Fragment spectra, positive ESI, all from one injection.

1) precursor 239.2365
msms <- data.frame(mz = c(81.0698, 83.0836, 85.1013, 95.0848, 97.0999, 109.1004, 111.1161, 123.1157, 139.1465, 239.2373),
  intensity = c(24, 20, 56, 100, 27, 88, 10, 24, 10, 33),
  label = c("C6H9+", NA, "C6H13+", "C7H11+", "C7H13+", "C8H13+", "C8H15+", "C9H15+", NA, "C16H31O+ (precursor)"))
Ion formula C16H31O+; adduct and structure open. Likely class: Fatty Acyls. Elutes at 7.6 min.

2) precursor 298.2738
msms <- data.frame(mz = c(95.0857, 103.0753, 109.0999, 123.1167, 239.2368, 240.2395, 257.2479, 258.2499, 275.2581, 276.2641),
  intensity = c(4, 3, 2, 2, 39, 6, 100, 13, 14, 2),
  label = c("C7H11+", NA, NA, NA, "C16H31O+ (C2H5NO lost)", NA, "C16H33O2+ (C2H3N lost)", NA, NA, NA))
Ion formula C18H36NO2+; adduct and structure open. Elutes at 7.6 min.

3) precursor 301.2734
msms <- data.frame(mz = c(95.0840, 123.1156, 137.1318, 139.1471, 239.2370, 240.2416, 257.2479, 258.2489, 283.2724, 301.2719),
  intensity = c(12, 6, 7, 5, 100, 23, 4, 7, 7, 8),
  label = c("C7H11+", "C9H15+", "C10H17+", "C10H19+", "C16H31O+ (C2H6O2 lost)", NA, NA, NA, NA, "C18H37O3+ (precursor)"))
Likely formula C18H36O3 ([M+H]+, ion C18H37O3+). Elutes at 7.7 min.

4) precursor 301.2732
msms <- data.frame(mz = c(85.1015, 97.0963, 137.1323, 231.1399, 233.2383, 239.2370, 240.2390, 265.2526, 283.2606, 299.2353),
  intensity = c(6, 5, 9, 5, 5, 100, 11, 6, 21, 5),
  label = c("C6H13+", NA, "C10H17+", NA, NA, "C16H31O+ (C2H6O2 lost)", NA, "C18H33O+ (2 H2O lost)", "C18H35O2+ (H2O lost)", NA))
Likely formula C18H36O3 ([M+H]+, ion C18H37O3+). Elutes at 7.7 min.

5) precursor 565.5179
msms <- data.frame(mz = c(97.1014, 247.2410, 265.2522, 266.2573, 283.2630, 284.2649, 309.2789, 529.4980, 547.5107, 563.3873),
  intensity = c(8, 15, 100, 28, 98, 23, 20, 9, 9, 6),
  label = c("C7H13+", "C18H31+", "C18H33O+", NA, "C18H35O2+", NA, "C20H37O2+", "C36H65O2+ (2 H2O lost)", "C36H67O3+ (H2O lost)", NA))
Ion formula C36H69O4+; adduct and structure open. Likely class: Fatty Acyls. Elutes at 7.8 min.

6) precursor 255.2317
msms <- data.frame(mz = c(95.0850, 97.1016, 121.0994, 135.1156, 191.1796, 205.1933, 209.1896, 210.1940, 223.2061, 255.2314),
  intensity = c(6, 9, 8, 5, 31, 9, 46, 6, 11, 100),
  label = c("C7H11+", "C7H13+", NA, "C10H15+", "C14H23+ (C2H8O2 lost)", "C15H25+ (CH6O2 lost)", "C14H25O+ (C2H6O lost)", NA, "C15H27O+ (CH4O lost)", "C16H31O2+ (precursor)"))
Ion formula C16H31O2+; adduct and structure open. Likely class: Fatty Acyls. Elutes at 7.8 min.

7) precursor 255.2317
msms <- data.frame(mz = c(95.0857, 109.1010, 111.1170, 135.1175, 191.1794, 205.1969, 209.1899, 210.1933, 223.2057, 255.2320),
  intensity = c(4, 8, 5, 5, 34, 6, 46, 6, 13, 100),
  label = c("C7H11+", "C8H13+", "C8H15+", "C10H15+", "C14H23+ (C2H8O2 lost)", NA, "C14H25O+ (C2H6O lost)", NA, "C15H27O+ (CH4O lost)", "C16H31O2+ (precursor)"))
Ion formula C16H31O2+; adduct and structure open. Likely class: Fatty Acyls. Elutes at 7.8 min.

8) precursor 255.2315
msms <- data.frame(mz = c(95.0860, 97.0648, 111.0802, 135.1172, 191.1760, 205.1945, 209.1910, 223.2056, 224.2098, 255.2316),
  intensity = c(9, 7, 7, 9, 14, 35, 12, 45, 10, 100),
  label = c("C7H11+", "C6H9O+", "C7H11O+", "C10H15+", NA, "C15H25+ (CH6O2 lost)", "C14H25O+ (C2H6O lost)", "C15H27O+ (CH4O lost)", NA, "C16H31O2+ (precursor)"))
Ion formula C16H31O2+; adduct and structure open. Likely class: Fatty Acyls. Elutes at 7.9 min.

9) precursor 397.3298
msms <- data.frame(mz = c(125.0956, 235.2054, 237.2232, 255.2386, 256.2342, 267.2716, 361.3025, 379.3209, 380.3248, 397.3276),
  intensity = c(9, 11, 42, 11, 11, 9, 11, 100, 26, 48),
  label = c("C8H13O+", "C16H27O+", NA, NA, NA, NA, NA, "C24H43O3+ (H2O lost)", NA, "C24H45O4+ (precursor)"))
Ion formula C24H45O4+; adduct and structure open. Elutes at 8.1 min.
Ranked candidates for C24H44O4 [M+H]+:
  Rickiol E3, CC1CC(O)CC(O)CCCCCCCCCCCCCCCC=CC(=O)O1 0.18
  Rickiol E2, CC(O)CC1CC(O)CCCCCCCCCCCCCCCC=CC(=O)O1 0.13
  Rickiol E, CC(O)CC(O)CC1CCCCCCCCCCCCCCCC=CC(=O)O1 0.06
  something else 0.63

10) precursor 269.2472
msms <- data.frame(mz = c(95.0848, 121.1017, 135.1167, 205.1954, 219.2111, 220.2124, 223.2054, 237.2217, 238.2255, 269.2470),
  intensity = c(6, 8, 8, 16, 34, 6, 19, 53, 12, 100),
  label = c("C7H11+", "C9H13+", "C10H15+", "C15H25+ (C2H8O2 lost)", "C16H27+ (CH6O2 lost)", NA, "C15H27O+ (C2H6O lost)", "C16H29O+ (CH4O lost)", NA, "C17H33O2+ (precursor)"))
Ion formula C17H33O2+; adduct and structure open. Likely class: Fatty Acyls. Elutes at 8.1 min.

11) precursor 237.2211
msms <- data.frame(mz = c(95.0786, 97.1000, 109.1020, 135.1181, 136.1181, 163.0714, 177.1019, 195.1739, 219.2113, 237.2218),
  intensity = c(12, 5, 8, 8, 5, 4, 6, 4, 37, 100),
  label = c(NA, "C7H13+", "C8H13+", NA, NA, NA, NA, "C13H23O+ (C3H6 lost)", "C16H27+ (H2O lost)", "C16H29O+ (precursor)"))
Ion formula C16H29O+; adduct and structure open. Elutes at 8.1 min.

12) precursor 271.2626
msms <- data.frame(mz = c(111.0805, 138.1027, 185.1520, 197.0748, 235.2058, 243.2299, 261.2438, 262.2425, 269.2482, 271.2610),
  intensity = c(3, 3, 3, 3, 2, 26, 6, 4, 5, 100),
  label = c("C7H11O+", NA, "C11H21O2+ (C6H14 lost)", NA, NA, "C15H31O2+ (C2H4 lost)", NA, NA, NA, "C17H35O2+ (precursor)"))
Likely formula C17H34O2 ([M+H]+, ion C17H35O2+). Likely class: Fatty Acyls. Elutes at 8.5 min.
Ranked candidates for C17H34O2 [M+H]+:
  Ethyl pentadecanoate, CCCCCCCCCCCCCCC(=O)OCC 0.48
  something else 0.52

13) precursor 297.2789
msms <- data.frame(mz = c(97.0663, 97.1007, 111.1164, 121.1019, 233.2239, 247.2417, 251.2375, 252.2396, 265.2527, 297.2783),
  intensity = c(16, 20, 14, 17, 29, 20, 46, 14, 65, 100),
  label = c(NA, "C7H13+", "C8H15+", "C9H13+", NA, "C18H31+ (CH6O2 lost)", "C17H31O+ (C2H6O lost)", NA, "C18H33O+ (CH4O lost)", "C19H37O2+ (precursor)"))
Ion formula C19H37O2+; adduct and structure open. Elutes at 8.6 min.

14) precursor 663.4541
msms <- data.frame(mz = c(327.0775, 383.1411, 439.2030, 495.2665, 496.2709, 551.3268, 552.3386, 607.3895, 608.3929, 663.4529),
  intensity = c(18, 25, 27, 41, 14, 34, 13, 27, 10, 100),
  label = c(NA, "C22H24O4P+", "C26H32O4P+", "C30H40O4P+", NA, "C34H48O4P+", NA, "C38H56O4P+ (C4H8 lost)", NA, "C42H64O4P+ (precursor)"))
Putatively Tris(2,4-di-tert-butylphenyl)phosphate (C42H63O4P, [M+H]+): CC(C)(C)c1ccc(OP(=O)(Oc2ccc(C(C)(C)C)cc2C(C)(C)C)Oc2ccc(C(C)(C)C)cc2C(C)(C)C)c(C(C)(C)C)c1. (Organic phosphoric acids and derivatives). Elutes at 9.1 min.

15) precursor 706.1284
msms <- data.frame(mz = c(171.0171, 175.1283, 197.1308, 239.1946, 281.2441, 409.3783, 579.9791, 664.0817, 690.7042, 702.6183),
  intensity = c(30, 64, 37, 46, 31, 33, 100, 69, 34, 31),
  label = c(NA, "C10H17F2+", NA, "C11H25F2N2O+", NA, NA, "C20H15BrF3KN5O5+", "C26H27BrF3KN5O5+ (C3H6 lost)", NA, NA))
Best formula C29H33BrF3N5O5 as [M+K]+; not identified further. Elutes at 9.3 min.

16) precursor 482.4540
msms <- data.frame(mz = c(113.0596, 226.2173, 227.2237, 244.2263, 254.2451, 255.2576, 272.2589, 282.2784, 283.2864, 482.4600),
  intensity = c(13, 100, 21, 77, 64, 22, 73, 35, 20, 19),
  label = c("C6H9O2+", "C14H28NO+", NA, "C14H30NO2+", NA, NA, "C16H34NO2+", "C18H36NO+", NA, "C30H60NO3+ (precursor)"))
Likely formula C30H59NO3 ([M+H]+, ion C30H60NO3+). Likely class: Fatty Acyls. Elutes at 9.7 min.
Ranked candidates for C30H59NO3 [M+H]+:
  CCCCCCCCCCCCCCCC(=O)OCCNC(=O)CCCCCCCCCCC (in silico) 0.16
  something else 0.84

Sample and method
Organism or sample type: Homo sapiens
Instrument: maXis
Study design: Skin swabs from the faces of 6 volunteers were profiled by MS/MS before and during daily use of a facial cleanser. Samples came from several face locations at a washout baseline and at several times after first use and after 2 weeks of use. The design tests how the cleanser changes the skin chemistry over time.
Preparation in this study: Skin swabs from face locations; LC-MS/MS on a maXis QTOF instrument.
Time: day 1, 4 hours after first use
Material: facial skin swab
Treatment: Colgate facial cleanser
Data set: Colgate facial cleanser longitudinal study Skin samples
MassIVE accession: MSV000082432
